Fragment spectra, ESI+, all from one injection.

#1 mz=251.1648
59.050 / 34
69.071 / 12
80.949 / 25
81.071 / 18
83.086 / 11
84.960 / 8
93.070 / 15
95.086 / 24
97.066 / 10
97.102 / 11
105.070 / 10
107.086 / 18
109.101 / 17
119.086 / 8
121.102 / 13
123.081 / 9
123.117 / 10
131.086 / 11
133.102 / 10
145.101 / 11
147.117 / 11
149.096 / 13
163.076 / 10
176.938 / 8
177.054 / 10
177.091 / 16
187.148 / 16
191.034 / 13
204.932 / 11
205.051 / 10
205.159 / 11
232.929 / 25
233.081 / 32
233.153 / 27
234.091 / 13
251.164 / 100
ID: Likely formula C15H22O3 ([M+H]+, ion C15H23O3+). (p = 0.94). Observed at 8.4 min.
Assigned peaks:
  59.050 C3H7O+
  69.071 C5H9+
  81.071 C6H9+
  83.086 C6H11+
  93.070 C7H9+
  95.086 C7H11+
  97.066 C6H9O+
  97.102 C7H13+
  105.070 C8H9+
  107.086 C8H11+
  109.101 C8H13+
  119.086 C9H11+
  121.102 C9H13+
  123.081 C8H11O+
  123.117 C9H15+
  131.086 C10H11+
  133.102 C10H13+
  145.101 C11H13+
  147.117 C11H15+
  149.096 C10H13O+
  163.076 C10H11O2+ (loss of C5H12O)
  177.091 C11H13O2+ (loss of C4H10O)
  187.148 C14H19+ (loss of CH2O2 + H2O)
  205.159 C14H21O+ (loss of CH2O2)
  233.153 C15H21O2+ (loss of H2O)
  251.164 C15H23O3+ precursor

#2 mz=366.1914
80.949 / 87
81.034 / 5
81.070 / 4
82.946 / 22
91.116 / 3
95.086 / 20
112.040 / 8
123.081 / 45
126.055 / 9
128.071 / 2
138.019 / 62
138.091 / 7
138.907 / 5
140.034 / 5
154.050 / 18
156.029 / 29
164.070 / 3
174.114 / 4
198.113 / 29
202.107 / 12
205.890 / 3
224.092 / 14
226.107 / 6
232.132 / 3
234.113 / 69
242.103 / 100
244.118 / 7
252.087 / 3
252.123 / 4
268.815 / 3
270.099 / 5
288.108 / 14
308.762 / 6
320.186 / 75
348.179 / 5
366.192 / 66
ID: Likely formula C19H27NO6 ([M+H]+, ion C19H28NO6+). (p = 0.90). Observed at 4.7 min.
Candidates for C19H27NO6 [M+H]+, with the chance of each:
  Harzianic acid, CCCC=CC=CC(O)=C1C(=O)C(CC(O)(C(=O)O)C(C)C)N(C)C1=O: 38%
  CCCC=CC=CC(O)=C1C(=O)NC(CC(O)(C(=O)O)C(C)CC)C1=O (in silico): 5%
  none of these: 57%
Assigned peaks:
  81.034 C5H5O+
  95.086 C7H11+
  112.040 C5H6NO2+
  123.081 C8H11O+
  126.055 C6H8NO2+
  138.019 C6H4NO3+
  138.091 C8H12NO+
  140.034 C6H6NO3+
  154.050 C7H8NO3+
  156.029 C6H6NO4+
  198.113 C10H16NO3+
  224.092 C11H14NO4+
  226.107 C11H16NO4+
  234.113 C13H16NO3+
  242.103 C11H16NO5+
  270.099 C12H16NO6+ (loss of C7H12)
  320.186 C18H26NO4+ (loss of CH2O2)
  366.192 C19H28NO6+ precursor

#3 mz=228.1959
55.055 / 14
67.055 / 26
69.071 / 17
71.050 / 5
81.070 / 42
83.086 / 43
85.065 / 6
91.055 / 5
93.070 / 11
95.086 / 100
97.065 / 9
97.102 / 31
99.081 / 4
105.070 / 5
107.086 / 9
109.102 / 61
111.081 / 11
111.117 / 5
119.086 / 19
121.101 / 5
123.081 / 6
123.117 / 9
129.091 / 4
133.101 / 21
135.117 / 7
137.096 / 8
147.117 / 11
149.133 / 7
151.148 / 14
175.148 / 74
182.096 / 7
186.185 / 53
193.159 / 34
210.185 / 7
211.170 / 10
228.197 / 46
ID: Composition C13H26NO2+; not identified further. Class: Fatty Acyls. (p = 1.00). Observed at 4.1 min.
Assigned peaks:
  55.055 C4H7+
  67.055 C5H7+
  69.071 C5H9+
  71.050 C4H7O+
  81.070 C6H9+
  83.086 C6H11+
  85.065 C5H9O+
  91.055 C7H7+
  93.070 C7H9+
  95.086 C7H11+
  97.065 C6H9O+
  97.102 C7H13+
  99.081 C6H11O+
  105.070 C8H9+
  107.086 C8H11+
  109.102 C8H13+
  111.081 C7H11O+
  111.117 C8H15+
  119.086 C9H11+
  121.101 C9H13+
  123.081 C8H11O+
  123.117 C9H15+
  129.091 C7H13O2+ (loss of C6H13N)
  133.101 C10H13+ (loss of C3H13NO2)
  135.117 C10H15+ (loss of C3H11NO2)
  147.117 C11H15+ (loss of C2H11NO2)
  149.133 C11H17+ (loss of C2H9NO2)
  151.148 C11H19+ (loss of C2H7NO2)
  175.148 C13H19+ (loss of 2 H2O + NH3)
  186.185 C11H24NO+ (loss of C2H2O)
  193.159 C13H21O+ (loss of H2O + NH3)
  210.185 C13H24NO+ (loss of H2O)
  211.170 C13H23O2+ (loss of NH3)
  228.197 C13H26NO2+ precursor

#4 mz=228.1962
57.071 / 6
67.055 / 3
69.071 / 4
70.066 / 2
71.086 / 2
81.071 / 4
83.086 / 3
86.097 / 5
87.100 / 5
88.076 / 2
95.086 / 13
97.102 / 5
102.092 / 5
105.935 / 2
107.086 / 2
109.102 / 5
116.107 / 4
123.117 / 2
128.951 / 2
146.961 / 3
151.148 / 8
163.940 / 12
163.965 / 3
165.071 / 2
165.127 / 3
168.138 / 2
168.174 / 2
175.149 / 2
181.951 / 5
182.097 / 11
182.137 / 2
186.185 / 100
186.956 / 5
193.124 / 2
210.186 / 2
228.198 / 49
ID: Likely formula C13H25NO2 ([M+H]+, ion C13H26NO2+). (p = 0.94). Observed at 8.1 min.
Candidates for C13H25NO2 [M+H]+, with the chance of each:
  CCCC(O)CC1CCCC(CC(C)=O)N1: 13%
  4-Nonanoylmorpholine, CCCCCCCCC(=O)N1CCOCC1: 11%
  N-(11-oxoundecyl)acetamide, CC(=O)NCCCCCCCCCCC=O: 7%
  N-(10-oxoundecyl)acetamide, CC(=O)CCCCCCCCCNC(C)=O: 7%
  N-(9-methyl-8-oxodecyl)acetamide, CC(=O)NCCCCCCCC(=O)C(C)C: 3%
  none of these: 59%
Assigned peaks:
  57.071 C4H9+
  81.071 C6H9+
  86.097 C5H12N+
  95.086 C7H11+
  97.102 C7H13+
  102.092 C5H12NO+
  109.102 C8H13+
  116.107 C6H14NO+
  151.148 C11H19+ (loss of C2H7NO2)
  186.185 C11H24NO+ (loss of C2H2O)
  228.198 C13H26NO2+ precursor

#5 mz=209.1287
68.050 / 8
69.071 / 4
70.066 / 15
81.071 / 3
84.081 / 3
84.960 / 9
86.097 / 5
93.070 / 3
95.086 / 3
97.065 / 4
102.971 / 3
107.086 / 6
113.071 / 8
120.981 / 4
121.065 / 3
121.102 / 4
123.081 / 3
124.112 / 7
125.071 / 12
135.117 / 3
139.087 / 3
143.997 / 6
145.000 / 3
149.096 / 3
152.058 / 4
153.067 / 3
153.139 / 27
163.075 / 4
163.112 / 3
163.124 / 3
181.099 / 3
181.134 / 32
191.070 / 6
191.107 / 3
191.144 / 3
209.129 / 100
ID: Composition C11H17N2O2+; not identified further. Class: Carboxylic acids and derivatives. (p = 0.91). Observed at 8.2 min.
Assigned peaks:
  68.050 C4H6N+
  69.071 C5H9+
  70.066 C4H8N+
  81.071 C6H9+
  84.081 C5H10N+
  86.097 C5H12N+
  93.070 C7H9+
  95.086 C7H11+
  97.065 C6H9O+
  107.086 C8H11+
  113.071 C5H9N2O+ (loss of C6H8O)
  121.065 C8H9O+ (loss of C3H8N2O)
  121.102 C9H13+ (loss of C2H4N2O2)
  123.081 C8H11O+ (loss of C3H6N2O)
  124.112 C8H14N+ (loss of C3H3NO2)
  125.071 C6H9N2O+ (loss of C5H8O)
  135.117 C10H15+ (loss of CH2N2O2)
  139.087 C7H11N2O+ (loss of C4H6O)
  149.096 C10H13O+ (loss of CH4N2O)
  152.058 C7H8N2O2+•
  153.067 C7H9N2O2+ (loss of C4H8)
  153.139 C9H17N2+ (loss of C2O2)
  163.075 C10H11O2+ (loss of CH6N2)
  163.124 C10H15N2+ (loss of CH2O2)
  181.099 C9H13N2O2+ (loss of C2H4)
  181.134 C10H17N2O+ (loss of CO)
  209.129 C11H17N2O2+ precursor

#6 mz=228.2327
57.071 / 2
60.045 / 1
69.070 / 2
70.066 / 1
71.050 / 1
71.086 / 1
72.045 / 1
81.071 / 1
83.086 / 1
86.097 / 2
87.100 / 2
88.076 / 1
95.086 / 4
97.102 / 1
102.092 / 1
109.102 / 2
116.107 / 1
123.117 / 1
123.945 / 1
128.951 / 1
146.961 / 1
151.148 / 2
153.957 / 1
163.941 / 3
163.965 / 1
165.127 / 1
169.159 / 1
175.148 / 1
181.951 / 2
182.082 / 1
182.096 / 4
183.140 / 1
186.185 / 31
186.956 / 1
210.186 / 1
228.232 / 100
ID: Likely formula C14H29NO ([M+H]+, ion C14H30NO+). (p = 0.95). Observed at 8.1 min.
Candidates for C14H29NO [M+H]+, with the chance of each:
  N-propan-2-ylundecanamide, CCCCCCCCCCC(=O)NC(C)C: 19%
  N-propylundecanamide, CCCCCCCCCCC(=O)NCCC: 8%
  NN-Dimethyllauramide, CCCCCCCCCCCC(=O)N(C)C: 4%
  none of these: 69%
Assigned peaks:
  57.071 C4H9+
  69.070 C5H9+
  81.071 C6H9+
  86.097 C5H12N+
  95.086 C7H11+
  97.102 C7H13+
  109.102 C8H13+
  151.148 C11H19+ (loss of C3H11NO)
  186.185 C11H24NO+ (loss of C3H6)
  228.232 C14H30NO+ precursor

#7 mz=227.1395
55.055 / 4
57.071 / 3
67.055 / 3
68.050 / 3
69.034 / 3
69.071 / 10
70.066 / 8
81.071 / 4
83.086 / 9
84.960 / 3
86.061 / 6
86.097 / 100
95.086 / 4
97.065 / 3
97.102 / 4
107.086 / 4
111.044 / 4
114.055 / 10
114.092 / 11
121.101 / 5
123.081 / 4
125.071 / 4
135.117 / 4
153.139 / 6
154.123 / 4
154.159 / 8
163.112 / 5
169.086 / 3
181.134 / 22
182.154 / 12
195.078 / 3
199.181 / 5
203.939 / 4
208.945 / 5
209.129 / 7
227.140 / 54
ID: Likely formula C11H18N2O3 ([M+H]+, ion C11H19N2O3+). Class: Carboxylic acids and derivatives. (p = 0.95). Observed at 8.3 min.
Assigned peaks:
  55.055 C4H7+
  69.071 C5H9+
  70.066 C4H8N+
  81.071 C6H9+
  83.086 C6H11+
  86.061 C4H8NO+
  86.097 C5H12N+
  95.086 C7H11+
  97.102 C7H13+
  114.055 C5H8NO2+
  114.092 C6H12NO+
  121.101 C9H13+
  123.081 C8H11O+
  125.071 C6H9N2O+
  153.139 C9H17N2+ (loss of C2H2O3)
  181.134 C10H17N2O+ (loss of CH2O2)
  209.129 C11H17N2O2+ (loss of H2O)
  227.140 C11H19N2O3+ precursor

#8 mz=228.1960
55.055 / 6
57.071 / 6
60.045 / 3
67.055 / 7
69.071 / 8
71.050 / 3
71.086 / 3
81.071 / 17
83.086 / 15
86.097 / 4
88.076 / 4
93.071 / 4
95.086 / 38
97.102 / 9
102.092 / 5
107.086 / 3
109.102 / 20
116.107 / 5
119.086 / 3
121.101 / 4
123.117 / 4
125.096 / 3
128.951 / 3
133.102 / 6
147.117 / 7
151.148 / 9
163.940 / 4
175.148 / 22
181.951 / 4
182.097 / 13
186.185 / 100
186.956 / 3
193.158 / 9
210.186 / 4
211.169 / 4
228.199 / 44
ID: Composition C13H26NO2+; not identified further. (p = 1.00). Observed at 4.4 min.
Assigned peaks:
  55.055 C4H7+
  57.071 C4H9+
  67.055 C5H7+
  69.071 C5H9+
  81.071 C6H9+
  83.086 C6H11+
  95.086 C7H11+
  97.102 C7H13+
  102.092 C5H12NO+
  109.102 C8H13+
  116.107 C6H14NO+
  133.102 C10H13+ (loss of C3H13NO2)
  147.117 C11H15+ (loss of C2H11NO2)
  151.148 C11H19+ (loss of C2H7NO2)
  175.148 C13H19+ (loss of 2 H2O + NH3)
  186.185 C11H24NO+ (loss of C2H2O)
  228.199 C13H26NO2+ precursor

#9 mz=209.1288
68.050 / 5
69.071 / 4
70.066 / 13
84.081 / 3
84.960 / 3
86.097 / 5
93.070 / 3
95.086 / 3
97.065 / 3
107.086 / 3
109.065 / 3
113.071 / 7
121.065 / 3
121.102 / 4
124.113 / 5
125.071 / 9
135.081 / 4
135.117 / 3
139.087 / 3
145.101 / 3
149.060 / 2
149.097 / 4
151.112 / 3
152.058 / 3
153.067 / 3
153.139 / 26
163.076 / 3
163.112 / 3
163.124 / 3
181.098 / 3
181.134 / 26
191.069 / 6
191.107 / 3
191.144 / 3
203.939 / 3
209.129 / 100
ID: Composition C11H17N2O2+; not identified further. Class: Carboxylic acids and derivatives. (p = 0.91). Observed at 8.4 min.
Assigned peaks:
  68.050 C4H6N+
  69.071 C5H9+
  70.066 C4H8N+
  84.081 C5H10N+
  86.097 C5H12N+
  93.070 C7H9+
  95.086 C7H11+
  97.065 C6H9O+
  107.086 C8H11+
  109.065 C7H9O+
  113.071 C5H9N2O+ (loss of C6H8O)
  121.065 C8H9O+ (loss of C3H8N2O)
  121.102 C9H13+ (loss of C2H4N2O2)
  124.113 C8H14N+ (loss of C3H3NO2)
  125.071 C6H9N2O+ (loss of C5H8O)
  135.081 C9H11O+ (loss of C2H6N2O)
  135.117 C10H15+ (loss of CH2N2O2)
  139.087 C7H11N2O+ (loss of C4H6O)
  149.060 C9H9O2+ (loss of C2H8N2)
  149.097 C10H13O+ (loss of CH4N2O)
  151.112 C10H15O+ (loss of CH2N2O)
  152.058 C7H8N2O2+•
  153.067 C7H9N2O2+ (loss of C4H8)
  153.139 C9H17N2+ (loss of C2O2)
  163.076 C10H11O2+ (loss of CH6N2)
  163.124 C10H15N2+ (loss of CH2O2)
  181.098 C9H13N2O2+ (loss of C2H4)
  181.134 C10H17N2O+ (loss of CO)
  209.129 C11H17N2O2+ precursor

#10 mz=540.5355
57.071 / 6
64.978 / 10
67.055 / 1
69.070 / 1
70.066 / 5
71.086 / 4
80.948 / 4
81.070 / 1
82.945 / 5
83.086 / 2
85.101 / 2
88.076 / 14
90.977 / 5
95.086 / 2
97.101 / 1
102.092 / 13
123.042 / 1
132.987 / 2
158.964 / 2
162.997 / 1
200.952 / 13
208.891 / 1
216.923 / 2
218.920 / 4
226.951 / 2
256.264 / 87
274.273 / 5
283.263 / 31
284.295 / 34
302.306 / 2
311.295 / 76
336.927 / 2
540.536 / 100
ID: Composition C34H70NO3+; not identified further. (p = 0.99). Observed at 6.4 min.
Assigned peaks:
  57.071 C4H9+
  70.066 C4H8N+
  71.086 C5H11+
  88.076 C4H10NO+
  102.092 C5H12NO+
  256.264 C16H34NO+
  283.263 C18H35O2+
  284.295 C18H38NO+
  311.295 C20H39O2+
  540.536 C34H70NO3+ precursor

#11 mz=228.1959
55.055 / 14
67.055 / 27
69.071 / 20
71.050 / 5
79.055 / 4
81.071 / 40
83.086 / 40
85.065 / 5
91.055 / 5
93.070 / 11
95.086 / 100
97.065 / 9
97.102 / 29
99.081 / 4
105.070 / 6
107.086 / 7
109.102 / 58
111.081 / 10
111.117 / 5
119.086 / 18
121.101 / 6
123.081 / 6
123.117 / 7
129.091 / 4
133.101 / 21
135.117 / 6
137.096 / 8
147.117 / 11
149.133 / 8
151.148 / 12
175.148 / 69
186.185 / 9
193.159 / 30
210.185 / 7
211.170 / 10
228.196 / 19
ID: Composition C13H26NO2+; not identified further. Class: Fatty Acyls. (p = 1.00). Observed at 5.7 min.
Assigned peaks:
  55.055 C4H7+
  67.055 C5H7+
  69.071 C5H9+
  71.050 C4H7O+
  81.071 C6H9+
  83.086 C6H11+
  85.065 C5H9O+
  91.055 C7H7+
  93.070 C7H9+
  95.086 C7H11+
  97.065 C6H9O+
  97.102 C7H13+
  105.070 C8H9+
  107.086 C8H11+
  109.102 C8H13+
  111.081 C7H11O+
  111.117 C8H15+
  119.086 C9H11+
  121.101 C9H13+
  123.081 C8H11O+
  123.117 C9H15+
  133.101 C10H13+ (loss of C3H13NO2)
  135.117 C10H15+ (loss of C3H11NO2)
  147.117 C11H15+ (loss of C2H11NO2)
  149.133 C11H17+ (loss of C2H9NO2)
  151.148 C11H19+ (loss of C2H7NO2)
  175.148 C13H19+ (loss of 2 H2O + NH3)
  186.185 C11H24NO+ (loss of C2H2O)
  193.159 C13H21O+ (loss of H2O + NH3)
  210.185 C13H24NO+ (loss of H2O)
  211.170 C13H23O2+ (loss of NH3)
  228.196 C13H26NO2+ precursor

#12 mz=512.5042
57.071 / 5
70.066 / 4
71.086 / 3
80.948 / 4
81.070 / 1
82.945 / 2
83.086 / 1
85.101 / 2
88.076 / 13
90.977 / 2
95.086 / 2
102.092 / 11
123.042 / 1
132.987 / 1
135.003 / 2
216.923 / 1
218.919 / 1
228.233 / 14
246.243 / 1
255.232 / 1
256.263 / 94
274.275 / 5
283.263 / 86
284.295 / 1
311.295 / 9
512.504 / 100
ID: Composition C32H66NO3+; not identified further. (p = 0.99). Observed at 6.1 min.
Assigned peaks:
  57.071 C4H9+
  70.066 C4H8N+
  88.076 C4H10NO+
  102.092 C5H12NO+
  228.233 C14H30NO+
  256.263 C16H34NO+
  274.275 C16H36NO2+
  283.263 C18H35O2+
  311.295 C20H39O2+
  512.504 C32H66NO3+ precursor

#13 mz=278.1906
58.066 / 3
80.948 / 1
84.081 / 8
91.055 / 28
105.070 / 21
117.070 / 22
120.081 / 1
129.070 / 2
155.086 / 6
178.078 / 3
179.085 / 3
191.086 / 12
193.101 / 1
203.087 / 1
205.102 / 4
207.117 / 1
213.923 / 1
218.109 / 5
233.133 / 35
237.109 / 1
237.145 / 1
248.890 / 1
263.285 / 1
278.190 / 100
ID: [M+H]+ of Amitriptyline (C20H23N); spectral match. CN(C)CCC=C1c2ccccc2CCc2ccccc21. Class: Benzenoids / Dibenzocycloheptenes. Observed at 4.0 min.
Assigned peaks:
  58.066 C3H8N+ dimethyliminium
  84.081 C5H10N+
  91.055 C7H7+ benzyl/tropylium
  105.070 C8H9+
  117.070 C9H9+
  129.070 C10H9+
  155.086 C12H11+
  179.085 C14H11+ (loss of C6H13N)
  191.086 C15H11+ (loss of C5H13N)
  193.101 C15H13+ (loss of C5H11N)
  205.102 C16H13+ (piece *C=C1c2ccccc2CCc2ccccc21)
  218.109 C17H14+•
  233.133 C18H17+ (loss of C2H7N)
  278.190 C20H24N+ precursor

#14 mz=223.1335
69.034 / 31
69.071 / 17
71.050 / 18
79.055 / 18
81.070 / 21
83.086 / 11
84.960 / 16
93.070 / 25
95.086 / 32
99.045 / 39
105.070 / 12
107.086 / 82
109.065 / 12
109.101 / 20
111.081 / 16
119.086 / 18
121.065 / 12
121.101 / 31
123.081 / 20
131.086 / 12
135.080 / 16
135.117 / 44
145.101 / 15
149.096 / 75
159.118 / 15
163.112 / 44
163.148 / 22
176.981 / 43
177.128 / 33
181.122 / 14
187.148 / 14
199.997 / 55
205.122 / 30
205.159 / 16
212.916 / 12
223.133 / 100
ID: Composition C13H19O3+; not identified further. (p = 0.99). Observed at 8.1 min.
Assigned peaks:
  69.034 C4H5O+
  69.071 C5H9+
  71.050 C4H7O+
  79.055 C6H7+
  81.070 C6H9+
  83.086 C6H11+
  93.070 C7H9+
  95.086 C7H11+
  99.045 C5H7O2+
  105.070 C8H9+
  107.086 C8H11+
  109.065 C7H9O+
  109.101 C8H13+
  111.081 C7H11O+
  119.086 C9H11+
  121.065 C8H9O+
  121.101 C9H13+
  123.081 C8H11O+
  131.086 C10H11+ (loss of C3H8O3)
  135.080 C9H11O+ (loss of C4H8O2)
  135.117 C10H15+ (loss of C3H4O3)
  145.101 C11H13+ (loss of C2H6O3)
  149.096 C10H13O+ (loss of C3H6O2)
  159.118 C12H15+ (loss of CH2O2 + H2O)
  163.112 C11H15O+ (loss of C2H4O2)
  177.128 C12H17O+ (loss of CH2O2)
  181.122 C11H17O2+ (loss of C2H2O)
  223.133 C13H19O3+ precursor

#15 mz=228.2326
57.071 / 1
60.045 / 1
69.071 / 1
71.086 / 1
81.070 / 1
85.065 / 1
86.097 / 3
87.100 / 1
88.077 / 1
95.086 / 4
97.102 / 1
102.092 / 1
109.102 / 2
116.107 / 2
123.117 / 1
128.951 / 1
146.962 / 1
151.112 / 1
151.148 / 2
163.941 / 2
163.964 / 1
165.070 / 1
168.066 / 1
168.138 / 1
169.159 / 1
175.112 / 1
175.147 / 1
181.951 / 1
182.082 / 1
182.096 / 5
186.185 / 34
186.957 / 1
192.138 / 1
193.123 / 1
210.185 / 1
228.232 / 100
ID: Likely formula C14H29NO ([M+H]+, ion C14H30NO+). (p = 0.96). Observed at 8.3 min.
Candidates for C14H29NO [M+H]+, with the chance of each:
  N-propan-2-ylundecanamide, CCCCCCCCCCC(=O)NC(C)C: 19%
  N-propylundecanamide, CCCCCCCCCCC(=O)NCCC: 8%
  NN-Dimethyllauramide, CCCCCCCCCCCC(=O)N(C)C: 4%
  none of these: 69%
Assigned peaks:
  81.070 C6H9+
  86.097 C5H12N+
  95.086 C7H11+
  109.102 C8H13+
  116.107 C6H14NO+
  151.148 C11H19+ (loss of C3H11NO)
  186.185 C11H24NO+ (loss of C3H6)
  228.232 C14H30NO+ precursor

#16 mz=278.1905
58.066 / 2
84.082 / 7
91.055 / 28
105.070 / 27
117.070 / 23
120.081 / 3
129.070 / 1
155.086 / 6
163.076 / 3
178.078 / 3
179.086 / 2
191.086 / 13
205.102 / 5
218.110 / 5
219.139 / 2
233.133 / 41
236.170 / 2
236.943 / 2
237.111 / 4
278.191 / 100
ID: Level 2: Amitriptyline | C20H23N | [M+H]+ | CN(C)CCC=C1c2ccccc2CCc2ccccc21. Belongs to Benzenoids > Dibenzocycloheptenes. Observed at 4.2 min.
Assigned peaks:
  58.066 C3H8N+ dimethyliminium
  84.082 C5H10N+
  91.055 C7H7+ benzyl/tropylium
  105.070 C8H9+
  117.070 C9H9+
  129.070 C10H9+
  155.086 C12H11+
  179.086 C14H11+ (loss of C6H13N)
  191.086 C15H11+ (loss of C5H13N)
  205.102 C16H13+ (piece *C=C1c2ccccc2CCc2ccccc21)
  218.110 C17H14+•
  233.133 C18H17+ (loss of C2H7N)
  278.191 C20H24N+ precursor

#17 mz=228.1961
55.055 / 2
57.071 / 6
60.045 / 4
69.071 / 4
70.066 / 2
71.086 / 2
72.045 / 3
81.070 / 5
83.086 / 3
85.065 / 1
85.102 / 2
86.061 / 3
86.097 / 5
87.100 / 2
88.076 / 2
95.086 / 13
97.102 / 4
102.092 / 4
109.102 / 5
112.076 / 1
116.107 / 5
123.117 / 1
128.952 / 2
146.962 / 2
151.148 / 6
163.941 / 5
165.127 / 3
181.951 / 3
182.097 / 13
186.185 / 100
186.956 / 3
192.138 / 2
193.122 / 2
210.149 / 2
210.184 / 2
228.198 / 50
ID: Likely formula C13H25NO2 ([M+H]+, ion C13H26NO2+). (p = 0.91). Observed at 8.3 min.
Candidates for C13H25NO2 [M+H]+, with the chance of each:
  N-(9-methyl-8-oxodecyl)acetamide, CC(=O)NCCCCCCCC(=O)C(C)C: 14%
  N-(10-oxoundecyl)acetamide, CC(=O)CCCCCCCCCNC(C)=O: 13%
  CCCC(O)CC1CCCC(CC(C)=O)N1: 12%
  N-(8-oxoundecyl)acetamide, CCCC(=O)CCCCCCCNC(C)=O: 4%
  none of these: 57%
Assigned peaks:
  57.071 C4H9+
  69.071 C5H9+
  81.070 C6H9+
  86.097 C5H12N+
  95.086 C7H11+
  109.102 C8H13+
  116.107 C6H14NO+
  151.148 C11H19+ (loss of C2H7NO2)
  186.185 C11H24NO+ (loss of C2H2O)
  228.198 C13H26NO2+ precursor

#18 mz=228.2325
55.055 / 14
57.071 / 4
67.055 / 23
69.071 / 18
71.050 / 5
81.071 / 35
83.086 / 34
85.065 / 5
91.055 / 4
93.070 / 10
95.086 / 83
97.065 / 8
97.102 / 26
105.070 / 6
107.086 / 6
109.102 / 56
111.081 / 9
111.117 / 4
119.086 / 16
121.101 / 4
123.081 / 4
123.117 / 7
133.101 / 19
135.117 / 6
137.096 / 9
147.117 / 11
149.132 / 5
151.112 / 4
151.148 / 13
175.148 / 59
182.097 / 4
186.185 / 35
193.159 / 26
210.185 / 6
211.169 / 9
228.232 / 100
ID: Likely formula C14H29NO ([M+H]+, ion C14H30NO+). (p = 0.96). Observed at 4.0 min.
Candidates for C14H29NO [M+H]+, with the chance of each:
  2-aminotetradec-3-en-1-ol, CCCCCCCCCCC=CC(N)CO: 27%
  none of these: 73%
Assigned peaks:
  55.055 C4H7+
  57.071 C4H9+
  67.055 C5H7+
  69.071 C5H9+
  71.050 C4H7O+
  81.071 C6H9+
  83.086 C6H11+
  85.065 C5H9O+
  93.070 C7H9+
  95.086 C7H11+
  97.065 C6H9O+
  97.102 C7H13+
  107.086 C8H11+
  109.102 C8H13+
  111.081 C7H11O+
  111.117 C8H15+
  121.101 C9H13+
  123.117 C9H15+
  151.148 C11H19+ (loss of C3H11NO)
  186.185 C11H24NO+ (loss of C3H6)
  228.232 C14H30NO+ precursor

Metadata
Mass spectrometer: Q Exactive
Run type: standard
Material: phenylalanine-conjugated bile acid standard
Dataset: ApoE KO additional experiments with bile acids
MassIVE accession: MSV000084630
